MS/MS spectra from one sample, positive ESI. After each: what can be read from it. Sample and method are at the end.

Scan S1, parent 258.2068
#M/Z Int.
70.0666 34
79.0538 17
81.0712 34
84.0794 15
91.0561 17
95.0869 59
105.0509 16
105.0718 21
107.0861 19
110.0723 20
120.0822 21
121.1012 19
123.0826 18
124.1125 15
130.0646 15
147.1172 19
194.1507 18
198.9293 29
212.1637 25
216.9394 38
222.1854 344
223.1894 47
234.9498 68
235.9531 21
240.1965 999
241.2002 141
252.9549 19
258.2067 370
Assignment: Ion C14H28NO3+, likely [M+H]+ of C14H27NO3; structure open. Confidence 0.92. Observed at 217 s.
Structure candidates for C14H27NO3 [M+H]+, most likely first: CC1NC(CCCCCCCC(=O)O)CCC1O (0.21); not listed (0.79)
Peak assignments: 95.0869 C7H11+; 222.1854 C14H24NO+ (loss of 2 H2O); 240.1965 C14H26NO2+ (loss of H2O); 258.2067 precursor

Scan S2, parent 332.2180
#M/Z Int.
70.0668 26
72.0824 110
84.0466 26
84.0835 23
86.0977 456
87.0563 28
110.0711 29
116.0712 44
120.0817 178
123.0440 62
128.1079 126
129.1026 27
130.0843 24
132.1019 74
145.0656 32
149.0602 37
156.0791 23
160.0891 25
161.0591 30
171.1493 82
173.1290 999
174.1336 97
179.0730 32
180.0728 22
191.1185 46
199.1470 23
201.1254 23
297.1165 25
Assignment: Ion C15H30N3O5+, likely [M+H]+ of C15H29N3O5; structure open. Class: Carboxylic acids and derivatives. Confidence 0.90. Observed at 217 s.
Structure candidates for C15H29N3O5 [M+H]+, most likely first: Ser-Ile-Ile, CCC(C)C(NC(=O)C(NC(=O)C(N)CO)C(C)CC)C(=O)O (0.16); Ser-Ile-Leu, CCC(C)C(NC(=O)C(N)CO)C(=O)NC(CC(C)C)C(=O)O (0.10); Ser-Leu-Leu, CC(C)CC(NC(=O)C(CC(C)C)NC(=O)C(N)CO)C(=O)O (0.04); Ser-Leu-Ile, CCC(C)C(NC(=O)C(CC(C)C)NC(=O)C(N)CO)C(=O)O (0.04); not listed (0.66)
Peak assignments: 86.0977 C5H12N+; 116.0712 C5H10NO2+; 120.0817 C8H10N+; 123.0440 C7H7O2+; 128.1079 C7H14NO+; 132.1019 C6H14NO2+; 171.1493 C9H19N2O+; 173.1290 C8H17N2O2+

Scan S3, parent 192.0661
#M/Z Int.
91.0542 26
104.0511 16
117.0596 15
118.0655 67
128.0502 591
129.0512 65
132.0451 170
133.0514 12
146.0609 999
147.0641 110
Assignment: Level 2: (2-oxo-2,3-dihydro-1H-indol-3-yl)acetic acid | C10H9NO3 | [M+H]+ | O=C(O)CC1C(O)=Nc2ccccc21 Ambiguous: 2-oxo-1,2,3,4-tetrahydroquinoline-4-carboxylic acid (O=C1CC(C(=O)O)c2ccccc2N1) fits too. Belongs to Organoheterocyclic compounds / Indoles and derivatives. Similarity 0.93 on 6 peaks. Observed at 209 s.
Peak assignments: 91.0542 C7H7+; 118.0655 C8H8N+ (loss of C2H2O3); 128.0502 C9H6N+ (loss of CH2O2 + H2O); 132.0451 C8H6NO+ (loss of C2H4O2); 146.0609 C9H8NO+ (loss of CH2O2)

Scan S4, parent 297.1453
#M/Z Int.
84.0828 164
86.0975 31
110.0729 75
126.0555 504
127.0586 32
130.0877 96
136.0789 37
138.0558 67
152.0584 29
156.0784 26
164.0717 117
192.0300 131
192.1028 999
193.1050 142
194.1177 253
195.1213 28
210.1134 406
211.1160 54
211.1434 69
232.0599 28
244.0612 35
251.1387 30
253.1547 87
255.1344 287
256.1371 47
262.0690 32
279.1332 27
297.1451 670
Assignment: Ion C14H21N2O5+, likely [M+H]+ of C14H20N2O5; structure open. Class: Carboxylic acids and derivatives. Confidence 0.95. Observed at 177 s.
Structure candidates for C14H20N2O5 [M+H]+, most likely first: CC(=O)NC(CCCCn1cc(O)c(=O)cc1C)C(=O)O (in silico) (0.07); CC(=O)NC(CCCCn1ccc(=O)c(O)c1C)C(=O)O (in silico) (0.05); CC(=O)NC(CCCCNCC(=O)c1ccco1)C(=O)O (in silico) (0.04); not listed (0.84)
Peak assignments: 126.0555 C6H8NO2+; 130.0877 C6H12NO2+; 138.0558 C7H8NO2+; 164.0717 C9H10NO2+; 192.1028 C11H14NO2+; 194.1177 C11H16NO2+; 210.1134 C11H16NO3+ (loss of C3H5NO2); 253.1547 C13H21N2O3+ (loss of CO2); 255.1344 C12H19N2O4+ (loss of C2H2O); 297.1451 precursor

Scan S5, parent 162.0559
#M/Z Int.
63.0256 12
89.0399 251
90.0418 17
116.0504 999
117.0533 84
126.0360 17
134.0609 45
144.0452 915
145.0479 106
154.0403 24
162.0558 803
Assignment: Ion C9H8NO2+, likely [M+H]+ of C9H7NO2; structure open. Class: Quinolines and derivatives. Confidence 0.99. Observed at 208 s.
Peak assignments: 89.0399 C7H5+ (loss of C2H3NO2); 116.0504 C8H6N+ (loss of CH2O2); 134.0609 C8H8NO+ (loss of CO); 144.0452 C9H6NO+ (loss of H2O); 162.0558 precursor

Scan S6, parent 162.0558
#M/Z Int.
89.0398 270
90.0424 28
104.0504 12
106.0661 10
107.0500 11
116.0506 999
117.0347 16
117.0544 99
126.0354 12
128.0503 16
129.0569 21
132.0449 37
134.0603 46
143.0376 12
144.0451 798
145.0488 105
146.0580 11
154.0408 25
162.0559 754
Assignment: Ion C9H8NO2+, likely [M+H]+ of C9H7NO2; structure open. Confidence 0.99. Observed at 210 s.
Structure candidates for C9H7NO2 [M+H]+, most likely first: 2,8-Quinolinediol, O=c1ccc2cccc(O)c2[nH]1 (0.14); quinoline-2,6-diol, Oc1ccc2nc(O)ccc2c1 (0.04); Quinoline-4,8-diol, Oc1ccnc2c(O)cccc12 (0.04); not listed (0.78)
Peak assignments: 89.0398 C7H5+ (loss of C2H3NO2); 116.0506 C8H6N+ (loss of CH2O2); 134.0603 C8H8NO+ (loss of CO); 144.0451 C9H6NO+ (loss of H2O); 162.0559 precursor

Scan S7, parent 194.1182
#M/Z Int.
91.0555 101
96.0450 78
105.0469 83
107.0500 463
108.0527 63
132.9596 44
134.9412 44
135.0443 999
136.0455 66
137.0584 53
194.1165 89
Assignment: The ion is C11H16NO2+. Confidence 1.00. Observed at 165 s.
Structure candidates, most likely first: (4-carboxyphenyl)methyl-trimethylazanium, C[N+](C)(C)Cc1ccc(C(=O)O)cc1 as [M]+ (0.14); 2-phenyl-2-(trimethylazaniumyl)acetate, C[N+](C)(C)C(C(=O)[O-])c1ccccc1 as [M+H]+ (0.03); C[N+](C)(C)CC(=O)c1ccc(O)cc1 as [M]+ (in silico) (0.03); not listed (0.80)
Peak assignments: 91.0555 C7H7+; 96.0450 C5H6NO+ (loss of C6H10O); 107.0500 C7H7O+ (loss of C4H9NO); 135.0443 C8H7O2+ (loss of C3H9N); 194.1165 precursor

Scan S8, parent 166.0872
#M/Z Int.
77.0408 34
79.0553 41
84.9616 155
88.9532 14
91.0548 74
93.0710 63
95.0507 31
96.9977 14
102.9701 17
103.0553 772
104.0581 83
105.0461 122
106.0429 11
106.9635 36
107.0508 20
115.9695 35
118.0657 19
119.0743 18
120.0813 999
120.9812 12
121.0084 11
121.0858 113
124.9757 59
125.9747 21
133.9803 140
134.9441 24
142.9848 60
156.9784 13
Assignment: [M+H]+ of C9H11NO2: Phenylalanine, NC(Cc1ccccc1)C(=O)O. Class: Carboxylic acids and derivatives. Confidence 0.91. Observed at 66 s.
Structure candidates for C9H11NO2 [M+H]+, most likely first: Phenylalanine, NC(Cc1ccccc1)C(=O)O (0.91); not listed (0.09)
Peak assignments: 79.0553 C6H7+ from *c1ccccc1; 91.0548 C7H7+ benzyl/tropylium; 93.0710 C7H9+ from *Cc1ccccc1; 103.0553 C8H7+ (loss of CH5NO2); 120.0813 C8H10N+ phenylalanine immonium

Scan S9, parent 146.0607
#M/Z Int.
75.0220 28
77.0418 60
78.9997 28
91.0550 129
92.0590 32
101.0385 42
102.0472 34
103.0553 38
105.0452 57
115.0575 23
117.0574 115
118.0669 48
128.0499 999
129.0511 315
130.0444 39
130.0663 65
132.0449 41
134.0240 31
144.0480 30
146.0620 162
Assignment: The ion is C9H8NO+. May be an in-source fragment. Confidence 1.00. Observed at 212 s.
Peak assignments: 91.0550 C7H7+ (loss of C2HNO); 101.0385 C8H5+ (loss of CH3NO); 117.0574 C8H7N+•; 128.0499 C9H6N+ (loss of H2O); 132.0449 C8H6NO+ (loss of CH2); 146.0620 precursor

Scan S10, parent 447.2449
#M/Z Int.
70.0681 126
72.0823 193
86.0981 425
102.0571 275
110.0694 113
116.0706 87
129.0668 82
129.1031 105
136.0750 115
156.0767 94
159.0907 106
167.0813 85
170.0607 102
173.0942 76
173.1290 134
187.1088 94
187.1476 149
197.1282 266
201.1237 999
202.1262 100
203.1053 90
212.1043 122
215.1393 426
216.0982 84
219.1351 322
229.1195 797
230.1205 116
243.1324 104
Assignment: Ion C19H35N4O8+, likely [M+H]+ of C19H34N4O8; structure open. Class: Polypeptides. Confidence 0.93. Observed at 189 s.
Structure candidates for C19H34N4O8 [M+H]+, most likely first: CC(C)CC(NC(=O)C(CCC(=O)O)NC(=O)C(N)C(C)C)C(=O)NC(CO)C(=O)O (in silico) (0.12); CCC(C)C(NC(=O)C(CCC(=O)O)NC(=O)C(N)C(C)C)C(=O)NC(CO)C(=O)O (in silico) (0.05); not listed (0.83)
Peak assignments: 116.0706 C5H10NO2+; 129.0668 C5H9N2O2+; 129.1031 C6H13N2O+; 136.0750 C6H8N4+•; 156.0767 C6H10N3O2+; 170.0607 C11H8NO+; 173.1290 C8H17N2O2+; 187.1088 C8H15N2O3+; 201.1237 C9H17N2O3+; 212.1043 C9H14N3O3+; 215.1393 C10H19N2O3+; 216.0982 C8H14N3O4+; 219.1351 C9H19N2O4+; 229.1195 C10H17N2O4+; 243.1324 C6H19N4O6+

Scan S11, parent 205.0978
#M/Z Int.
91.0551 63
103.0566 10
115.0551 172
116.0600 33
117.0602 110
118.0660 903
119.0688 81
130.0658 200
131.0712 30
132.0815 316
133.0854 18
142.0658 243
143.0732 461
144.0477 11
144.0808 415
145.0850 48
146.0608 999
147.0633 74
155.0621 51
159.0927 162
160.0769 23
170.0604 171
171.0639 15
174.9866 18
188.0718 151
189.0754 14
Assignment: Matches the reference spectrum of Tryptophan. Formula C11H12N2O2, ion [M+H]+, structure NC(Cc1c[nH]c2ccccc12)C(=O)O. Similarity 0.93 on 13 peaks. Observed at 171 s.
Peak assignments: 91.0551 C7H7+; 115.0551 C9H7+ (loss of C2H6N2O2); 118.0660 C8H8N+ from *c1c[nH]c2ccccc12; 130.0658 C9H8N+ indolylmethyl (quinolinium); 132.0815 C9H10N+ from *Cc1c[nH]c2ccccc12; 142.0658 C10H8N+ (loss of CH5NO2); 143.0732 C10H9N+•; 144.0808 C10H10N+ (loss of CH3NO2); 146.0608 C9H8NO+ (loss of C2H5NO); 159.0927 C10H11N2+ tryptophan immonium; 170.0604 C11H8NO+ (loss of H2O + NH3); 188.0718 C11H10NO2+ (loss of NH3)

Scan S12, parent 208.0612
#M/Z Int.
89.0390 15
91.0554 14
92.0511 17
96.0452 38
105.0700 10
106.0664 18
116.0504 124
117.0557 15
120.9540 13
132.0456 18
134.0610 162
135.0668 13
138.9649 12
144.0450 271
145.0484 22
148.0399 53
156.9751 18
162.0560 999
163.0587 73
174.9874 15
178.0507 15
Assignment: Ion C10H10NO4+, likely [M+H]+ of C10H9NO4; structure open. Confidence 1.00. Observed at 192 s.
Structure candidates for C10H9NO4 [M+H]+, most likely first: 2-(7-hydroxy-2-oxo-1,3-dihydroindol-3-yl)acetic acid, O=C(O)CC1C(=O)Nc2c(O)cccc21 (0.14); 2-(6-hydroxy-2-oxo-1,3-dihydroindol-3-yl)acetic acid, O=C(O)CC1C(=O)Nc2cc(O)ccc21 (0.05); 2-(5-hydroxy-2-oxo-1,3-dihydroindol-3-yl)acetic acid, O=C(O)CC1C(=O)Nc2ccc(O)cc21 (in silico) (0.03); not listed (0.78)
Peak assignments: 116.0504 C8H6N+ (loss of C2H4O4); 134.0610 C8H8NO+ (loss of C2H2O3); 144.0450 C9H6NO+ (loss of CH2O2 + H2O); 148.0399 C8H6NO2+ (loss of C2H4O2); 162.0560 C9H8NO2+ (loss of CH2O2)

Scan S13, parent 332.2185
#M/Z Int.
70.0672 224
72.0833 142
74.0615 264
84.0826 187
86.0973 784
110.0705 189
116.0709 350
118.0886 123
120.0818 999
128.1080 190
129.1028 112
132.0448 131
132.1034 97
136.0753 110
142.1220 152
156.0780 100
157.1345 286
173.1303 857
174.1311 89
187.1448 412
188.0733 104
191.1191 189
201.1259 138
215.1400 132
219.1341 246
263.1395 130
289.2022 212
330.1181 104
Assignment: Ion C15H30N3O5+, likely [M+H]+ of C15H29N3O5; structure open. Confidence 0.93. Observed at 204 s.
Peak assignments: 74.0615 C3H8NO+; 86.0973 C5H12N+; 116.0709 C5H10NO2+; 120.0818 C8H10N+; 128.1080 C7H14NO+; 129.1028 C6H13N2O+; 132.0448 C8H6NO+; 132.1034 C6H14NO2+; 156.0780 C6H10N3O2+; 157.1345 C8H17N2O+; 173.1303 C8H17N2O2+; 187.1448 C9H19N2O2+; 215.1400 C10H19N2O3+; 219.1341 C9H19N2O4+

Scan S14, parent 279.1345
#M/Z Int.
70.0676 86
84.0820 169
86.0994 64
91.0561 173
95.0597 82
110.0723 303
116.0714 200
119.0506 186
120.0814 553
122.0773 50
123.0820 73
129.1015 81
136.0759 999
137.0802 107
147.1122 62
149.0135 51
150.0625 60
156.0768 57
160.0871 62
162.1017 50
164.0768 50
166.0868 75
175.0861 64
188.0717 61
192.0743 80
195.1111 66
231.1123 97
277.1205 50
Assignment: Ion C14H19N2O4+, likely [M+H]+ of C14H18N2O4; structure open. Class: Carboxylic acids and derivatives. Confidence 0.94. Observed at 178 s.
Structure candidates for C14H18N2O4 [M+H]+, most likely first: tyrosyl-proline, NC(Cc1ccc(O)cc1)C(=O)N1CCCC1C(=O)O (0.27); prolyltyrosine, O=C(O)C(Cc1ccc(O)cc1)NC(=O)C1CCCN1 (0.05); not listed (0.68)
Peak assignments: 84.0820 C5H10N+; 116.0714 C5H10NO2+; 119.0506 C8H7O+; 120.0814 C8H10N+; 123.0820 C8H11O+; 136.0759 C8H10NO+; 166.0868 C9H12NO2+; 188.0717 C11H10NO2+ (loss of C3H9NO2)

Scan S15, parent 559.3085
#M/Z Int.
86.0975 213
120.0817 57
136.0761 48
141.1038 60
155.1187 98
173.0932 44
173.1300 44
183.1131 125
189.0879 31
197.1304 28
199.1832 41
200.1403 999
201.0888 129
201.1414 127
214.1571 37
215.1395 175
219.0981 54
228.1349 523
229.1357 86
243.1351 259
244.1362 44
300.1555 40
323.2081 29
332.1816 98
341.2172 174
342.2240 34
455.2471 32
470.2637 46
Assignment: Ion C24H43N6O9+, likely [M+H]+ of C24H42N6O9; structure open. Confidence 0.96. Observed at 218 s.
Peak assignments: 86.0975 C5H12N+; 120.0817 C8H10N+; 136.0761 C8H10NO+; 141.1038 C7H13N2O+; 155.1187 C8H15N2O+; 173.0932 C7H13N2O3+; 173.1300 C8H17N2O2+; 183.1131 C9H15N2O2+; 200.1403 C9H18N3O2+; 215.1395 C10H19N2O3+; 219.0981 C8H15N2O5+; 228.1349 C10H18N3O3+; 243.1351 C11H19N2O4+; 470.2637 C21H36N5O7+ (loss of C3H7NO2)

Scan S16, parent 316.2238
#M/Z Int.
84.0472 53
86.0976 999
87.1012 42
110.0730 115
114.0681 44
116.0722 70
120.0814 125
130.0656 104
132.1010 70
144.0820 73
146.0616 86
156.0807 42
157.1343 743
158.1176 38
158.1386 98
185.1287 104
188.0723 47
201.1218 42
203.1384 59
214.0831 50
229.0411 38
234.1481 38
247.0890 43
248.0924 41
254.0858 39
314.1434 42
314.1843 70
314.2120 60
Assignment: Ion C15H30N3O4+, likely [M+H]+ of C15H29N3O4; structure open. Confidence 0.94. Observed at 217 s.
Peak assignments: 86.0976 C5H12N+; 116.0722 C5H10NO2+; 120.0814 C8H10N+; 130.0656 C9H8N+; 144.0820 C10H10N+; 146.0616 C9H8NO+; 156.0807 C11H10N+; 157.1343 C8H17N2O+; 185.1287 C9H17N2O2+

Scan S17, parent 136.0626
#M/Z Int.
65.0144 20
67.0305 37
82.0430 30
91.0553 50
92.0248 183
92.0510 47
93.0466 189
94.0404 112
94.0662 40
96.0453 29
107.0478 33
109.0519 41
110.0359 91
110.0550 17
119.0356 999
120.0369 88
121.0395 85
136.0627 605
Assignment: The ion is C5H6N5+. Class: Imidazopyrimidines. Confidence 1.00. Observed at 21 s.
Peak assignments: 92.0248 C4H2N3+ (loss of CH4N2); 94.0404 C4H4N3+ (loss of CH2N2); 109.0519 C4H5N4+ (loss of HCN); 119.0356 C5H3N4+ (loss of NH3); 136.0627 precursor

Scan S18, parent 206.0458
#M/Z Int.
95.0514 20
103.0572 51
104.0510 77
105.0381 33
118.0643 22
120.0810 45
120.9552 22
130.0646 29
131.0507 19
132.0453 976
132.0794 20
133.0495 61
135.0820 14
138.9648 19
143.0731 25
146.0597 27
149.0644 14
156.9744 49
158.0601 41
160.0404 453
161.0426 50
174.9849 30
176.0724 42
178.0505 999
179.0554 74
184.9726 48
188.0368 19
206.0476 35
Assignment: C10H7NO4, seen as [M+H]+. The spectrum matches xanthurenic acid, O=C(O)c1cc(=O)c2cccc(O)c2[nH]1 (MSI level 2). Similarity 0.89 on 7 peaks. Observed at 186 s.
Peak assignments: 104.0510 C7H6N+; 132.0453 C8H6NO+ (loss of C2H2O3); 160.0404 C9H6NO2+ (loss of CH2O2); 178.0505 C9H8NO3+ (loss of CO); 206.0476 precursor

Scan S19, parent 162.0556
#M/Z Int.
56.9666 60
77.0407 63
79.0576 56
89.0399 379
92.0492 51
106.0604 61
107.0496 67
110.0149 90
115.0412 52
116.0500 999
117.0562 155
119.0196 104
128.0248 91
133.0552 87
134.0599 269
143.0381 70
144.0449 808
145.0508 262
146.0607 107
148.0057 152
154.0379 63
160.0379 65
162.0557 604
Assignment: The ion is C9H8NO2+. Class: Quinolines and derivatives. May be an in-source fragment. Confidence 1.00. Observed at 196 s.
Peak assignments: 89.0399 C7H5+ (loss of C2H3NO2); 92.0492 C6H6N+ (loss of C3H2O2); 107.0496 C7H7O+ (loss of C2HNO); 116.0500 C8H6N+ (loss of CH2O2); 134.0599 C8H8NO+ (loss of CO); 144.0449 C9H6NO+ (loss of H2O); 162.0557 precursor

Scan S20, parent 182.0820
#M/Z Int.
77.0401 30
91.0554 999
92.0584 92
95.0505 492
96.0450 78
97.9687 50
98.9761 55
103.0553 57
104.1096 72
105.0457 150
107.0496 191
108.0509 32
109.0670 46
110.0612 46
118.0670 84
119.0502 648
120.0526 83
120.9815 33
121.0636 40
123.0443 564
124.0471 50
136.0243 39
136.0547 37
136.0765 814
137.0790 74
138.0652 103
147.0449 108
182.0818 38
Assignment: Level 2: Tyrosine | C9H11NO3 | [M+H]+ | c1cc(CC(N)C(=O)O)ccc1O. (Carboxylic acids and derivatives). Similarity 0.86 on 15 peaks. Observed at 22 s.
Peak assignments: 91.0554 C7H7+ benzyl/tropylium; 95.0505 C6H7O+ from *c1ccc(O)cc1; 103.0553 C8H7+ (loss of CH5NO3); 107.0496 C7H7O+ hydroxybenzyl; 119.0502 C8H7O+ (loss of CH5NO2); 123.0443 C7H7O2+ (loss of C2H5NO); 136.0765 C8H10NO+ tyrosine immonium; 147.0449 C9H7O2+ (loss of H2O + NH3); 182.0818 precursor

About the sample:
Species: Mus musculus
Mass spectrometer: maXis
Preparation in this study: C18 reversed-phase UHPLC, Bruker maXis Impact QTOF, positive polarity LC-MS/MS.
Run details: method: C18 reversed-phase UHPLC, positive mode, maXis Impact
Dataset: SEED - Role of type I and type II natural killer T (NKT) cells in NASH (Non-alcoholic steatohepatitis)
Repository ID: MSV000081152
